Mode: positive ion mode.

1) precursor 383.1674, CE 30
High (>50%): m/z 349.9827 109.1002 [C8H13+] 99.9613 99.9529 95.0854 [C7H11+] 85.1011 [C6H13+] 81.0703 [C6H9+] 57.0699 [C4H9+]
Which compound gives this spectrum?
Ion formula C17H28NaO8+; adduct and structure open. Another ion of the same compound would help confirm this. Elutes at 382 s.

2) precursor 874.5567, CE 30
High (>50%): m/z 769.4437 645.4473
Mid (15-50%): m/z 828.5055 691.4890 673.4829 184.0727 146.9822 [C2H5NaO4P+]
Low (<15%): m/z 868.9591 815.4927 163.9278
What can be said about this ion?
Ion formula C47H82NNaO10P+; adduct and structure open. Another ion of the same compound would help confirm this. Elutes at 378 s.

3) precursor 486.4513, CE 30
High (>50%): m/z 344.3156 [C20H42NO3+]
Mid (15-50%): m/z 283.2626 [C18H35O2+] 88.0754 [C4H10NO+]
Low (<15%): m/z 486.4488 [C29H60NO4+ (precursor)] 375.2091 345.3177 149.9930 106.0862 [C4H12NO2+] 88.1119 [C5H14N+] 57.0697 [C4H9+]
Which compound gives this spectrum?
Ion formula probably C29H60NO4+. Elutes at 388 s.

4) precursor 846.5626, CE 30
High (>50%): m/z 184.0732
Low (<15%): m/z 663.4969 [C43H67O5+] 184.0523 114.1000 104.1069
Identity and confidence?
Ion formula C46H82NNaO9P+; adduct and structure open. Another ion of the same compound would help confirm this. Elutes at 382 s.

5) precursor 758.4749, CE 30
High (>50%): m/z 617.4533 184.0735 [C5H15NO4P+]
Mid (15-50%): m/z 333.2431 161.1328 [C12H17+] 121.1010 [C9H13+] 119.0856 [C9H11+] 95.0853 [C7H11+] 91.0542 [C7H7+]
Low (<15%): m/z 145.1008 [C11H13+] 133.1005 [C10H13+] 131.0860 [C10H11+] 123.1175 [C9H15+] 117.0700 [C9H9+] 113.0017 97.1014 [C7H13+] 93.0696 [C7H9+] 81.0696 [C6H9+]
Annotation?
Ion formula C43H69NO8P+; adduct and structure open. Class: Glycerophospholipids. Elutes at 385 s.

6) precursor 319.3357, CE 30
High (>50%): m/z 319.3362 [C23H43+ (precursor)] 109.1007 [C8H13+] 95.0855 [C7H11+] 81.0699 [C6H9+]
Mid (15-50%): m/z 284.0823 111.1164 [C8H15+]
What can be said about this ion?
Ion formula probably C23H43+. Elutes at 378 s.

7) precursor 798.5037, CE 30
High (>50%): m/z 184.0731
Mid (15-50%): m/z 615.4363 146.9814 [C2H5NaO4P+]
Low (<15%): m/z 740.4363 739.4305 [C41H65NaO8P+ (C3H9N lost)] 616.4449 615.5529 593.4600 487.2160 185.0766 125.0001 100.1211 96.0130 95.0856 93.0703 86.0963 [C5H12N+]
Best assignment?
Ion formula C44H74NNaO8P+; adduct and structure open. Class: Glycerophospholipids. Elutes at 384 s.

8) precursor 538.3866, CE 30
High (>50%): m/z 397.3667 [C25H49O3+]
Low (<15%): m/z 398.3729 391.7704 366.3780 192.2003 135.8510 90.1262 74.9362 62.0601 [C2H8NO+]
Which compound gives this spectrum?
lysophosphatidylethanolamine; LPE 22:0; C27H56NO7P; [M+H]+. Elutes at 390 s.

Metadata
Organism: Caenorhabditis elegans
Instrument: Thermo Orbitrap ID-X Tribrid
This injection: material: whole worms (day 1 adults); genotype: osm-8(dr170) ptr-23(dr180) double mutant; method: positive mode lipidomics, C18; time: day 1 adult; medium: NGM plates with OP50, 51 mM NaCl; sample source: C.Elegans tissue
Dataset: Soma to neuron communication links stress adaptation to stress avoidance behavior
